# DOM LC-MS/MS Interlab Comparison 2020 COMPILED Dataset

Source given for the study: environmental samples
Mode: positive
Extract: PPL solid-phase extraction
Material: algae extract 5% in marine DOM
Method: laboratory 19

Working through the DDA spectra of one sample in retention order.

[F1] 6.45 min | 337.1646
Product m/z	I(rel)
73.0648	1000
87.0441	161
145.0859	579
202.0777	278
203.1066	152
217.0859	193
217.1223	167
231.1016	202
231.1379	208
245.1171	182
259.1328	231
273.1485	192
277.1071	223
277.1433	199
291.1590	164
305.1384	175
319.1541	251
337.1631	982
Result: C18H25O6+; most likely C18H24O6 as [M+H]+. No structure assigned.
Annotated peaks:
  73.0648 = C4H9O+
  87.0441 = C4H7O2+
  145.0859 = C7H13O3+
  203.1066 = C13H15O2+
  217.0859 = C13H13O3+
  217.1223 = C14H17O2+
  231.1016 = C14H15O3+
  231.1379 = C15H19O2+
  245.1171 = C15H17O3+ (loss of C3H8O3)
  259.1328 = C16H19O3+ (loss of C2H6O3)
  273.1485 = C17H21O3+ (loss of CH2O2 + H2O)
  277.1071 = C15H17O5+ (loss of C3H8O)
  277.1433 = C16H21O4+ (loss of C2H4O2)
  291.1590 = C17H23O4+ (loss of CH2O2)
  305.1384 = C17H21O5+ (loss of CH4O)
  319.1541 = C18H23O5+ (loss of H2O)
  337.1631 = C18H25O6+ precursor

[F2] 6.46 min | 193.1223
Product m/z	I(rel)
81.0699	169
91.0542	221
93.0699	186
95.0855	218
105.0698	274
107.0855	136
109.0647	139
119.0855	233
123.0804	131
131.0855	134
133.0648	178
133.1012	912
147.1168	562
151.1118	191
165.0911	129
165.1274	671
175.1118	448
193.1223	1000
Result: The ion is C12H17O2+.
Annotated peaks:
  81.0699 = C6H9+
  91.0542 = C7H7+
  93.0699 = C7H9+
  95.0855 = C7H11+ (loss of C5H6O2)
  105.0698 = C8H9+ (loss of C4H8O2)
  107.0855 = C8H11+ (loss of C4H6O2)
  109.0647 = C7H9O+ (loss of C5H8O)
  119.0855 = C9H11+ (loss of C3H6O2)
  131.0855 = C10H11+ (loss of C2H6O2)
  133.0648 = C9H9O+ (loss of C3H8O)
  133.1012 = C10H13+ (loss of C2H4O2)
  147.1168 = C11H15+ (loss of CH2O2)
  151.1118 = C10H15O+ (loss of C2H2O)
  165.0911 = C10H13O2+ (loss of C2H4)
  165.1274 = C11H17O+ (loss of CO)
  175.1118 = C12H15O+ (loss of H2O)
  193.1223 = C12H17O2+ precursor

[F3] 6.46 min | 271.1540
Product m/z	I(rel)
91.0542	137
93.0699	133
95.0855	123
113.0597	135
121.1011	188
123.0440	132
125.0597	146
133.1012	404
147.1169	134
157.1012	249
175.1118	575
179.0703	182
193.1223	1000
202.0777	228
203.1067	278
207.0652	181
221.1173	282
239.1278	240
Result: C14H23O5+; most likely C14H22O5 as [M+H]+. No structure assigned.
Annotated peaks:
  91.0542 = C7H7+
  93.0699 = C7H9+
  95.0855 = C7H11+
  113.0597 = C6H9O2+
  123.0440 = C7H7O2+
  125.0597 = C7H9O2+
  133.1012 = C10H13+
  147.1169 = C11H15+
  157.1012 = C12H13+
  175.1118 = C12H15O+ (loss of C2H8O4)
  193.1223 = C12H17O2+ (loss of C2H6O3)
  203.1067 = C13H15O2+ (loss of CH8O3)
  221.1173 = C13H17O3+ (loss of CH6O2)
  239.1278 = C13H19O4+ (loss of CH4O)

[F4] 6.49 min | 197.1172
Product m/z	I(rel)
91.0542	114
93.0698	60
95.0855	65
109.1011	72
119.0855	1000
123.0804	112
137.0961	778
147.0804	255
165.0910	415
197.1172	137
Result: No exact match. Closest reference: Methyl jasmonate, CCC=CCC1C(=O)CCC1CC(=O)OC ([M+H]+ 225.1485), shifted by -28.0313 (-C2H4). So [M+H]+ of C11H16O3. The formula is firmer than the structure.
Annotated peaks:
  91.0542 = C7H7+
  93.0698 = C7H9+
  95.0855 = C7H11+
  109.1011 = C8H13+ (loss of C3H4O3)
  119.0855 = C9H11+ (loss of C2H6O3)
  137.0961 = C9H13O+ (loss of C2H4O2)
  147.0804 = C10H11O+ (loss of CH6O2)
  165.0910 = C10H13O2+ (loss of CH4O)
  197.1172 = C11H17O3+ precursor

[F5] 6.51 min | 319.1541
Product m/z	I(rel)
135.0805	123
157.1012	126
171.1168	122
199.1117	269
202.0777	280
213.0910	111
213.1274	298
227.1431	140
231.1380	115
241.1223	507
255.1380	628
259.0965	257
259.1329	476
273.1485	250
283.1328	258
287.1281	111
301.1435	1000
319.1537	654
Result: The ion is C18H23O5+.
Annotated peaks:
  135.0805 = C9H11O+
  157.1012 = C12H13+
  171.1168 = C13H15+
  199.1117 = C14H15O+
  213.0910 = C14H13O2+
  213.1274 = C15H17O+
  227.1431 = C16H19O+ (loss of C2H4O4)
  231.1380 = C15H19O2+ (loss of C3H4O3)
  241.1223 = C16H17O2+ (loss of C2H6O3)
  255.1380 = C17H19O2+ (loss of CH2O2 + H2O)
  259.0965 = C15H15O4+ (loss of C3H8O)
  259.1329 = C16H19O3+ (loss of C2H4O2)
  273.1485 = C17H21O3+ (loss of CH2O2)
  283.1328 = C18H19O3+ (loss of 2 H2O)
  287.1281 = C17H19O4+ (loss of CH4O)
  301.1435 = C18H21O4+ (loss of H2O)
  319.1537 = C18H23O5+ precursor

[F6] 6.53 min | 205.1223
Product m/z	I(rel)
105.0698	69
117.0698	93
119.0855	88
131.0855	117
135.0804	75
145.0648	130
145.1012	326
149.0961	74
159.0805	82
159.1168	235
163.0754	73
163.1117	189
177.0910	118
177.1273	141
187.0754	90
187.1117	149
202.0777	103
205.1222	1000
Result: The ion is C13H17O2+.
Annotated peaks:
  105.0698 = C8H9+
  117.0698 = C9H9+ (loss of C4H8O2)
  119.0855 = C9H11+ (loss of C4H6O2)
  131.0855 = C10H11+ (loss of C3H6O2)
  135.0804 = C9H11O+ (loss of C4H6O)
  145.0648 = C10H9O+ (loss of C3H8O)
  145.1012 = C11H13+ (loss of C2H4O2)
  149.0961 = C10H13O+ (loss of C3H4O)
  159.0805 = C11H11O+ (loss of C2H6O)
  159.1168 = C12H15+ (loss of CH2O2)
  163.0754 = C10H11O2+ (loss of C3H6)
  163.1117 = C11H15O+ (loss of C2H2O)
  177.0910 = C11H13O2+ (loss of C2H4)
  177.1273 = C12H17O+ (loss of CO)
  187.1117 = C13H15O+ (loss of H2O)
  205.1222 = C13H17O2+ precursor

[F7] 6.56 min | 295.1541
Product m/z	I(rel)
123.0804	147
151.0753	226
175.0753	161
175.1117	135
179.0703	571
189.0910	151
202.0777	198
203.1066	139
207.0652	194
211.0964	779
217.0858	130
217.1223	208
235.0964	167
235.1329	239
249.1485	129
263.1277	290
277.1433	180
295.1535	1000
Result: C16H23O5+; most likely C16H22O5 as [M+H]+. No structure assigned.
Annotated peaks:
  151.0753 = C9H11O2+
  175.0753 = C11H11O2+
  175.1117 = C12H15O+
  179.0703 = C10H11O3+
  189.0910 = C12H13O2+
  203.1066 = C13H15O2+ (loss of C3H8O3)
  207.0652 = C11H11O4+ (loss of C5H12O)
  211.0964 = C11H15O4+ (loss of C5H8O)
  217.0858 = C13H13O3+ (loss of C3H10O2)
  217.1223 = C14H17O2+ (loss of C2H6O3)
  235.0964 = C13H15O4+ (loss of C3H8O)
  235.1329 = C14H19O3+ (loss of C2H4O2)
  249.1485 = C15H21O3+ (loss of CH2O2)
  263.1277 = C15H19O4+ (loss of CH4O)
  277.1433 = C16H21O4+ (loss of H2O)
  295.1535 = C16H23O5+ precursor

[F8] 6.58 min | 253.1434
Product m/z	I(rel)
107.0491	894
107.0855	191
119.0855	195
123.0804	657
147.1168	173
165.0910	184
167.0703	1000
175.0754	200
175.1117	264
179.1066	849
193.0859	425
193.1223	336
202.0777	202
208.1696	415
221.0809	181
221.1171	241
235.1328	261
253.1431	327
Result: The ion is C14H21O4+.
Annotated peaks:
  107.0491 = C7H7O+
  107.0855 = C8H11+
  119.0855 = C9H11+
  147.1168 = C11H15+
  165.0910 = C10H13O2+ (loss of C4H8O2)
  167.0703 = C9H11O3+ (loss of C5H10O)
  175.0754 = C11H11O2+ (loss of C3H10O2)
  175.1117 = C12H15O+ (loss of C2H6O3)
  179.1066 = C11H15O2+ (loss of C3H6O2)
  193.0859 = C11H13O3+ (loss of C3H8O)
  193.1223 = C12H17O2+ (loss of C2H4O2)
  221.1171 = C13H17O3+ (loss of CH4O)
  235.1328 = C14H19O3+ (loss of H2O)
  253.1431 = C14H21O4+ precursor

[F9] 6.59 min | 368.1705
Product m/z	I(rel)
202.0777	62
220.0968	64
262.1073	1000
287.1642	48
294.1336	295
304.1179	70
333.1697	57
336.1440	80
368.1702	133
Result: The ion is C18H26NO7+.
Annotated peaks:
  220.0968 = C12H14NO3+
  262.1073 = C14H16NO4+
  294.1336 = C15H20NO5+ (loss of C3H6O2)
  304.1179 = C16H18NO5+ (loss of C2H8O2)
  336.1440 = C17H22NO6+ (loss of CH4O)
  368.1702 = C18H26NO7+ precursor

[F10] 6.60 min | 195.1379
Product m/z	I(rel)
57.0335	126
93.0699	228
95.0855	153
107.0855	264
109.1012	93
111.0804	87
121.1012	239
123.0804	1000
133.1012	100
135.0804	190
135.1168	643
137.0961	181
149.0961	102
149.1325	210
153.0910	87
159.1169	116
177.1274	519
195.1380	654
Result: The ion is C12H19O2+.
Annotated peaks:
  57.0335 = C3H5O+
  93.0699 = C7H9+
  95.0855 = C7H11+
  107.0855 = C8H11+ (loss of C4H8O2)
  109.1012 = C8H13+ (loss of C4H6O2)
  111.0804 = C7H11O+ (loss of C5H8O)
  133.1012 = C10H13+ (loss of C2H6O2)
  135.0804 = C9H11O+ (loss of C3H8O)
  135.1168 = C10H15+ (loss of C2H4O2)
  137.0961 = C9H13O+ (loss of C3H6O)
  149.0961 = C10H13O+ (loss of C2H6O)
  149.1325 = C11H17+ (loss of CH2O2)
  153.0910 = C9H13O2+ (loss of C3H6)
  159.1169 = C12H15+ (loss of 2 H2O)
  177.1274 = C12H17O+ (loss of H2O)
  195.1380 = C12H19O2+ precursor

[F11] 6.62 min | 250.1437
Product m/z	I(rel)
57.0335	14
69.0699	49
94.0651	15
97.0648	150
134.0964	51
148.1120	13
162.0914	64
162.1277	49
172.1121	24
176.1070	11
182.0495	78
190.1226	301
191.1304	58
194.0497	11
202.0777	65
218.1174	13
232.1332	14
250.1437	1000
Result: The ion is C14H20NO3+.
Annotated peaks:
  57.0335 = C3H5O+
  69.0699 = C5H9+
  94.0651 = C6H8N+
  97.0648 = C6H9O+
  134.0964 = C9H12N+
  148.1120 = C10H14N+
  162.0914 = C10H12NO+ (loss of C4H8O2)
  162.1277 = C11H16N+ (loss of C3H4O3)
  172.1121 = C12H14N+ (loss of C2H6O3)
  190.1226 = C12H16NO+ (loss of C2H4O2)
  191.1304 = C12H17NO+•
  218.1174 = C13H16NO2+ (loss of CH4O)
  232.1332 = C14H18NO2+ (loss of H2O)
  250.1437 = C14H20NO3+ precursor

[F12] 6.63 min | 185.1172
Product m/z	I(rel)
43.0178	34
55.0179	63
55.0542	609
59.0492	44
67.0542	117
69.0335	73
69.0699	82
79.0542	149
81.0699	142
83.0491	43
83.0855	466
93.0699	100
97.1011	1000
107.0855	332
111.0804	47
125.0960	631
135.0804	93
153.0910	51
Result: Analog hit: Azelaic acid | O=C(O)CCCCCCCC(=O)O | [M+H-H2O]+ | delta +14.0157 | +CH2. Ion formula C10H17O3+. Most simply one more CH2 (methylated form or homolog), position undetermined. The scaffold is a hypothesis.
Annotated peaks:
  55.0179 = C3H3O+
  55.0542 = C4H7+
  59.0492 = C3H7O+
  67.0542 = C5H7+
  69.0335 = C4H5O+
  69.0699 = C5H9+
  79.0542 = C6H7+
  81.0699 = C6H9+
  83.0491 = C5H7O+
  83.0855 = C6H11+
  93.0699 = C7H9+ (loss of C3H8O3)
  97.1011 = C7H13+ (loss of C3H4O3)
  107.0855 = C8H11+ (loss of C2H6O3)
  111.0804 = C7H11O+ (loss of C3H6O2)
  125.0960 = C8H13O+ (loss of C2H4O2)
  135.0804 = C9H11O+ (loss of CH6O2)

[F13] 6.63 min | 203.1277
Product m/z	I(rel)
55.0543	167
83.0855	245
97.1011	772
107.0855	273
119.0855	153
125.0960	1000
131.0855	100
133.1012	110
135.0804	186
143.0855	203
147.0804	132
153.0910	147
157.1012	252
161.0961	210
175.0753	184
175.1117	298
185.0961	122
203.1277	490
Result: C10H19O4+; most likely C10H18O4 as [M+H]+. No structure assigned.
Annotated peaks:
  55.0543 = C4H7+
  83.0855 = C6H11+
  97.1011 = C7H13+
  107.0855 = C8H11+ (loss of C2H8O4)
  119.0855 = C9H11+ (loss of CH8O4)
  125.0960 = C8H13O+ (loss of C2H6O3)
  131.0855 = C10H11+ (loss of H8O4)
  135.0804 = C9H11O+ (loss of CH8O3)
  153.0910 = C9H13O2+ (loss of CH6O2)
  203.1277 = C10H19O4+ precursor
Structure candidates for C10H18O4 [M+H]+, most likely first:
  COC(=O)CCCCCCCC(=O)O 0.10
  Sebacic acid, O=C(O)CCCCCCCCC(=O)O 0.09
  not listed 0.81

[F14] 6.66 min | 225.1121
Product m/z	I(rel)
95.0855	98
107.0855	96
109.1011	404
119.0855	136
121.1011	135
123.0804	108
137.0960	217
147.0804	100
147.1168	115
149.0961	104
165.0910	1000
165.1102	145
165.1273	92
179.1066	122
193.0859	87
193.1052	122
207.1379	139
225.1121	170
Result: C12H17O4+; most likely C12H16O4 as [M+H]+. No structure assigned.
Annotated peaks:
  95.0855 = C7H11+
  107.0855 = C8H11+
  109.1011 = C8H13+
  119.0855 = C9H11+
  137.0960 = C9H13O+ (loss of C3H4O3)
  147.0804 = C10H11O+ (loss of C2H6O3)
  147.1168 = C11H15+ (loss of CH2O4)
  149.0961 = C10H13O+ (loss of C2H4O3)
  165.0910 = C10H13O2+ (loss of C2H4O2)
  179.1066 = C11H15O2+ (loss of CH2O2)
  193.0859 = C11H13O3+ (loss of CH4O)
  225.1121 = C12H17O4+ precursor
Structure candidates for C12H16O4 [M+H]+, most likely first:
  CC(=O)OC1CC2C(=O)C(=O)C1(C)C2(C)C 0.42
  COC(=O)C12CCC(C)(C(=O)C1=O)C2(C)C 0.07
  CC(=O)OC12CC(C)CCC1=C(C)C(=O)O2 0.03
  not listed 0.48

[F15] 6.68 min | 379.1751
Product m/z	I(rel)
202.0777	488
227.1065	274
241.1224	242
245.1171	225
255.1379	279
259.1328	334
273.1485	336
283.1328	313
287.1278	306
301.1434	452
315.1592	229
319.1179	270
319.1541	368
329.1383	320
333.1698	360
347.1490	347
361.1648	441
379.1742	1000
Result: C20H27O7+; most likely C20H26O7 as [M+H]+. No structure assigned.
Annotated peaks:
  227.1065 = C15H15O2+
  241.1224 = C16H17O2+
  245.1171 = C15H17O3+
  255.1379 = C17H19O2+
  259.1328 = C16H19O3+
  273.1485 = C17H21O3+
  283.1328 = C18H19O3+ (loss of C2H8O4)
  287.1278 = C17H19O4+ (loss of C3H8O3)
  301.1434 = C18H21O4+ (loss of C2H6O3)
  315.1592 = C19H23O4+ (loss of CH2O2 + H2O)
  319.1179 = C17H19O6+ (loss of C3H8O)
  319.1541 = C18H23O5+ (loss of C2H4O2)
  329.1383 = C19H21O5+ (loss of CH6O2)
  333.1698 = C19H25O5+ (loss of CH2O2)
  347.1490 = C19H23O6+ (loss of CH4O)
  361.1648 = C20H25O6+ (loss of H2O)
  379.1742 = C20H27O7+ precursor

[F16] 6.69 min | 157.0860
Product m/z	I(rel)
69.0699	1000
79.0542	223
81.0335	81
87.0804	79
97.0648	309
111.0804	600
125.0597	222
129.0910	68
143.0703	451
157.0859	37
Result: The ion is C8H13O3+.
Annotated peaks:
  69.0699 = C5H9+ (loss of C3H4O3)
  79.0542 = C6H7+ (loss of C2H6O3)
  81.0335 = C5H5O+ (loss of C3H8O2)
  87.0804 = C5H11O+ (loss of C3H2O2)
  97.0648 = C6H9O+ (loss of C2H4O2)
  111.0804 = C7H11O+ (loss of CH2O2)
  125.0597 = C7H9O2+ (loss of CH4O)
  129.0910 = C7H13O2+ (loss of CO)
  143.0703 = C7H11O3+ (loss of CH2)
  157.0859 = C8H13O3+ precursor

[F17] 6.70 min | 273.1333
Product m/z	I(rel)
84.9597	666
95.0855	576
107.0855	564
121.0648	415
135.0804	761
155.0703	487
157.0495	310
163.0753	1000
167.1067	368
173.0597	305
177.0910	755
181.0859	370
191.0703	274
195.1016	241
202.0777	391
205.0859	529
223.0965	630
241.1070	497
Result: C13H21O6+; most likely C13H20O6 as [M+H]+. No structure assigned.
Annotated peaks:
  95.0855 = C7H11+
  107.0855 = C8H11+
  121.0648 = C8H9O+
  135.0804 = C9H11O+
  155.0703 = C8H11O3+
  157.0495 = C7H9O4+
  163.0753 = C10H11O2+
  167.1067 = C10H15O2+
  173.0597 = C11H9O2+
  177.0910 = C11H13O2+ (loss of C2H8O4)
  181.0859 = C10H13O3+ (loss of C3H8O3)
  191.0703 = C11H11O3+ (loss of C2H10O3)
  195.1016 = C11H15O3+ (loss of C2H6O3)
  205.0859 = C12H13O3+ (loss of CH8O3)
  223.0965 = C12H15O4+ (loss of CH6O2)
  241.1070 = C12H17O5+ (loss of CH4O)

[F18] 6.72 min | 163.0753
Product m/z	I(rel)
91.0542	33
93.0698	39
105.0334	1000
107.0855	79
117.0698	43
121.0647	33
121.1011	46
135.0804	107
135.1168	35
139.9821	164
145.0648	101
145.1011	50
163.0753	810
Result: The ion is C10H11O2+. May be an in-source fragment of F17.
Annotated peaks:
  105.0334 = C7H5O+ (loss of C3H6O)
  107.0855 = C8H11+ (loss of C2O2)
  117.0698 = C9H9+ (loss of CH2O2)
  135.0804 = C9H11O+ (loss of CO)
  145.0648 = C10H9O+ (loss of H2O)
  163.0753 = C10H11O2+ precursor

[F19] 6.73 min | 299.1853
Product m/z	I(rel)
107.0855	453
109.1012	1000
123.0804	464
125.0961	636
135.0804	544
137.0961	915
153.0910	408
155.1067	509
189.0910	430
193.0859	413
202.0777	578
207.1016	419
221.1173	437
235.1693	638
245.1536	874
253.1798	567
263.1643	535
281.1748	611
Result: The ion is C16H27O5+.
Annotated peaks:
  107.0855 = C8H11+
  109.1012 = C8H13+
  125.0961 = C8H13O+
  135.0804 = C9H11O+
  137.0961 = C9H13O+
  153.0910 = C9H13O2+
  155.1067 = C9H15O2+
  221.1173 = C13H17O3+ (loss of C3H10O2)
  235.1693 = C15H23O2+ (loss of CH2O2 + H2O)
  245.1536 = C16H21O2+ (loss of 3 H2O)
  253.1798 = C15H25O3+ (loss of CH2O2)
  263.1643 = C16H23O3+ (loss of 2 H2O)
  281.1748 = C16H25O4+ (loss of H2O)

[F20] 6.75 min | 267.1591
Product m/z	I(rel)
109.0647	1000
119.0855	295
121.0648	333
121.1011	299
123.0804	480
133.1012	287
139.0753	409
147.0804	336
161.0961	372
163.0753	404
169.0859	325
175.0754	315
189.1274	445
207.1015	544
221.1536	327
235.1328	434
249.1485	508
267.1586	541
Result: The ion is C15H23O4+.
Annotated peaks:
  109.0647 = C7H9O+
  119.0855 = C9H11+
  121.0648 = C8H9O+
  133.1012 = C10H13+
  139.0753 = C8H11O2+
  147.0804 = C10H11O+
  161.0961 = C11H13O+
  163.0753 = C10H11O2+
  169.0859 = C9H13O3+ (loss of C6H10O)
  189.1274 = C13H17O+ (loss of C2H6O3)
  207.1015 = C12H15O3+ (loss of C3H8O)
  221.1536 = C14H21O2+ (loss of CH2O2)
  235.1328 = C14H19O3+ (loss of CH4O)
  249.1485 = C15H21O3+ (loss of H2O)
  267.1586 = C15H23O4+ precursor

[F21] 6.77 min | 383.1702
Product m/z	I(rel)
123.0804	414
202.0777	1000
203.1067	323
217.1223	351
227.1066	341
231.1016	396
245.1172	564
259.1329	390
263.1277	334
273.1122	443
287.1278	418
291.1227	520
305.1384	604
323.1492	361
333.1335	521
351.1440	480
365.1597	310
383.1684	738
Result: C19H27O8+; most likely C19H26O8 as [M+H]+. No structure assigned.
Annotated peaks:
  203.1067 = C13H15O2+
  217.1223 = C14H17O2+
  231.1016 = C14H15O3+
  245.1172 = C15H17O3+
  259.1329 = C16H19O3+
  263.1277 = C15H19O4+
  273.1122 = C16H17O4+
  287.1278 = C17H19O4+ (loss of C2H8O4)
  291.1227 = C16H19O5+ (loss of C3H8O3)
  305.1384 = C17H21O5+ (loss of C2H6O3)
  323.1492 = C17H23O6+ (loss of C2H4O2)
  333.1335 = C18H21O6+ (loss of CH6O2)
  351.1440 = C18H23O7+ (loss of CH4O)
  365.1597 = C19H25O7+ (loss of H2O)
  383.1684 = C19H27O8+ precursor

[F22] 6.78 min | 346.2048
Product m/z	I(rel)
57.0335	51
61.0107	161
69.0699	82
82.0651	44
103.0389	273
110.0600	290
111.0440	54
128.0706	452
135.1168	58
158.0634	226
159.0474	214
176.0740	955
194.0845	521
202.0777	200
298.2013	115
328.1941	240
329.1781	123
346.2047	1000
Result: Best ion formula, uncertain: C17H32NO4S+.
Annotated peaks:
  57.0335 = C3H5O+
  61.0107 = C2H5S+
  69.0699 = C5H9+
  82.0651 = C5H8N+
  103.0389 = C4H7O3+
  110.0600 = C6H8NO+
  111.0440 = C6H7O2+
  128.0706 = C6H10NO2+
  135.1168 = C10H15+
  158.0634 = C7H12NOS+
  159.0474 = C7H11O2S+
  176.0740 = C7H14NO2S+
  194.0845 = C7H16NO3S+
  298.2013 = C16H28NO4+ (loss of CH4S)
  328.1941 = C17H30NO3S+ (loss of H2O)
  329.1781 = C17H29O4S+ (loss of NH3)
  346.2047 = C17H32NO4S+ precursor

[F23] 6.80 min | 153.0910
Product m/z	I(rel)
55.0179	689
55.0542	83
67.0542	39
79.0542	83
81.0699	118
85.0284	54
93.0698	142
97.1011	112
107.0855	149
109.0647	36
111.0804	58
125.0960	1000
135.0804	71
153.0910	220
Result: The ion is C9H13O2+. Possibly an in-source product of F19.
Annotated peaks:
  55.0179 = C3H3O+ (loss of C6H10O)
  55.0542 = C4H7+ (loss of C5H6O2)
  79.0542 = C6H7+ (loss of C3H6O2)
  81.0699 = C6H9+ (loss of C3H4O2)
  85.0284 = C4H5O2+ (loss of C5H8)
  93.0698 = C7H9+ (loss of C2H4O2)
  97.1011 = C7H13+ (loss of C2O2)
  107.0855 = C8H11+ (loss of CH2O2)
  111.0804 = C7H11O+ (loss of C2H2O)
  125.0960 = C8H13O+ (loss of CO)
  135.0804 = C9H11O+ (loss of H2O)
  153.0910 = C9H13O2+ precursor

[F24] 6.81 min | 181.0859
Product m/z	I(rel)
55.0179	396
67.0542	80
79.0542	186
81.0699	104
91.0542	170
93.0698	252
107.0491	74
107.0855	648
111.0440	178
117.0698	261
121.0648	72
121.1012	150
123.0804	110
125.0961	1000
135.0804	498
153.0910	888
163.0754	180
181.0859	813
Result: The ion is C10H13O3+.
Annotated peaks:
  55.0179 = C3H3O+
  67.0542 = C5H7+
  79.0542 = C6H7+
  81.0699 = C6H9+
  91.0542 = C7H7+ (loss of C3H6O3)
  93.0698 = C7H9+ (loss of C3H4O3)
  107.0491 = C7H7O+ (loss of C3H6O2)
  107.0855 = C8H11+ (loss of C2H2O3)
  111.0440 = C6H7O2+ (loss of C4H6O)
  117.0698 = C9H9+ (loss of CH2O2 + H2O)
  121.0648 = C8H9O+ (loss of C2H4O2)
  125.0961 = C8H13O+ (loss of C2O2)
  135.0804 = C9H11O+ (loss of CH2O2)
  153.0910 = C9H13O2+ (loss of CO)
  163.0754 = C10H11O2+ (loss of H2O)
  181.0859 = C10H13O3+ precursor

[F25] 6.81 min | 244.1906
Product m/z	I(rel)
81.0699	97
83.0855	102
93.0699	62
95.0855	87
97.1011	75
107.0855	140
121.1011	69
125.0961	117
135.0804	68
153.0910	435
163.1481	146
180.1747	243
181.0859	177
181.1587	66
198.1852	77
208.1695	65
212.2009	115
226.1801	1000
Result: C13H26NO3+; most likely C13H25NO3 as [M+H]+. No structure assigned. Likely class: Fatty Acyls.
Annotated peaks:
  81.0699 = C6H9+
  83.0855 = C6H11+
  93.0699 = C7H9+
  95.0855 = C7H11+
  97.1011 = C7H13+
  107.0855 = C8H11+
  125.0961 = C8H13O+
  163.1481 = C12H19+ (loss of CH7NO3)
  180.1747 = C12H22N+ (loss of CH2O2 + H2O)
  181.1587 = C12H21O+ (loss of CH5NO2)
  198.1852 = C12H24NO+ (loss of CH2O2)
  208.1695 = C13H22NO+ (loss of 2 H2O)
  226.1801 = C13H24NO2+ (loss of H2O)
Structure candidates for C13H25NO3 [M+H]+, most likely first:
  13-amino-13-oxotridecanoic acid, NC(=O)CCCCCCCCCCCC(=O)O (in silico) 0.21
  not listed 0.79

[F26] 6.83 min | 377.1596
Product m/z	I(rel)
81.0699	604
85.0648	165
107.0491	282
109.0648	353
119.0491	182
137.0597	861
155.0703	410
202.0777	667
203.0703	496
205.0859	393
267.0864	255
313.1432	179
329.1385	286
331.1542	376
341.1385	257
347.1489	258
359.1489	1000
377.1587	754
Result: The ion is C20H25O7+.
Annotated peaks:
  81.0699 = C6H9+
  85.0648 = C5H9O+
  107.0491 = C7H7O+
  109.0648 = C7H9O+
  119.0491 = C8H7O+
  137.0597 = C8H9O2+
  155.0703 = C8H11O3+
  203.0703 = C12H11O3+
  205.0859 = C12H13O3+
  267.0864 = C13H15O6+
  313.1432 = C19H21O4+ (loss of CH2O2 + H2O)
  329.1385 = C19H21O5+ (loss of CH4O2)
  331.1542 = C19H23O5+ (loss of CH2O2)
  341.1385 = C20H21O5+ (loss of 2 H2O)
  347.1489 = C19H23O6+ (loss of CH2O)
  359.1489 = C20H23O6+ (loss of H2O)
  377.1587 = C20H25O7+ precursor

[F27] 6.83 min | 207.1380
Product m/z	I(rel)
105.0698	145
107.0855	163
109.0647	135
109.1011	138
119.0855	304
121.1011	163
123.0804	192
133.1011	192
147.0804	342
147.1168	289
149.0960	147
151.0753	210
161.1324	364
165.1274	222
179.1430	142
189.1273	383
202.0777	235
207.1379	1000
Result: The ion is C13H19O2+.
Annotated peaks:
  105.0698 = C8H9+
  107.0855 = C8H11+
  109.0647 = C7H9O+ (loss of C6H10O)
  109.1011 = C8H13+ (loss of C5H6O2)
  119.0855 = C9H11+ (loss of C4H8O2)
  133.1011 = C10H13+ (loss of C3H6O2)
  147.0804 = C10H11O+ (loss of C3H8O)
  147.1168 = C11H15+ (loss of C2H4O2)
  149.0960 = C10H13O+ (loss of C3H6O)
  151.0753 = C9H11O2+ (loss of C4H8)
  161.1324 = C12H17+ (loss of CH2O2)
  165.1274 = C11H17O+ (loss of C2H2O)
  179.1430 = C12H19O+ (loss of CO)
  189.1273 = C13H17O+ (loss of H2O)
  207.1379 = C13H19O2+ precursor

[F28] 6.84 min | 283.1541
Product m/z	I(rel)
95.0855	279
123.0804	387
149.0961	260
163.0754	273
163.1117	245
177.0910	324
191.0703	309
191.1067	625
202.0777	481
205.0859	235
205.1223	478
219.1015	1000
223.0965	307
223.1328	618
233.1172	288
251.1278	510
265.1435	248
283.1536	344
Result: The ion is C15H23O5+.
Annotated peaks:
  95.0855 = C7H11+
  149.0961 = C10H13O+
  163.0754 = C10H11O2+
  163.1117 = C11H15O+
  177.0910 = C11H13O2+
  191.1067 = C12H15O2+ (loss of C3H8O3)
  205.0859 = C12H13O3+ (loss of C3H10O2)
  205.1223 = C13H17O2+ (loss of C2H6O3)
  219.1015 = C13H15O3+ (loss of C2H8O2)
  223.0965 = C12H15O4+ (loss of C3H8O)
  223.1328 = C13H19O3+ (loss of C2H4O2)
  233.1172 = C14H17O3+ (loss of CH6O2)
  251.1278 = C14H19O4+ (loss of CH4O)
  265.1435 = C15H21O4+ (loss of H2O)
  283.1536 = C15H23O5+ precursor

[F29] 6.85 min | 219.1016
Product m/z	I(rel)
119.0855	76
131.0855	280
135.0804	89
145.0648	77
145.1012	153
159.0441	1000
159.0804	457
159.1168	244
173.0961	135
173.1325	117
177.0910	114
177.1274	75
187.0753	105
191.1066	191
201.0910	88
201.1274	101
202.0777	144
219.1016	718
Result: The ion is C13H15O3+.
Annotated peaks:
  119.0855 = C9H11+
  131.0855 = C10H11+ (loss of C3H4O3)
  135.0804 = C9H11O+ (loss of C4H4O2)
  145.0648 = C10H9O+ (loss of C3H6O2)
  145.1012 = C11H13+ (loss of C2H2O3)
  159.0441 = C10H7O2+ (loss of C3H8O)
  159.0804 = C11H11O+ (loss of C2H4O2)
  173.0961 = C12H13O+ (loss of CH2O2)
  177.0910 = C11H13O2+ (loss of C2H2O)
  187.0753 = C12H11O2+ (loss of CH4O)
  191.1066 = C12H15O2+ (loss of CO)
  201.0910 = C13H13O2+ (loss of H2O)
  219.1016 = C13H15O3+ precursor
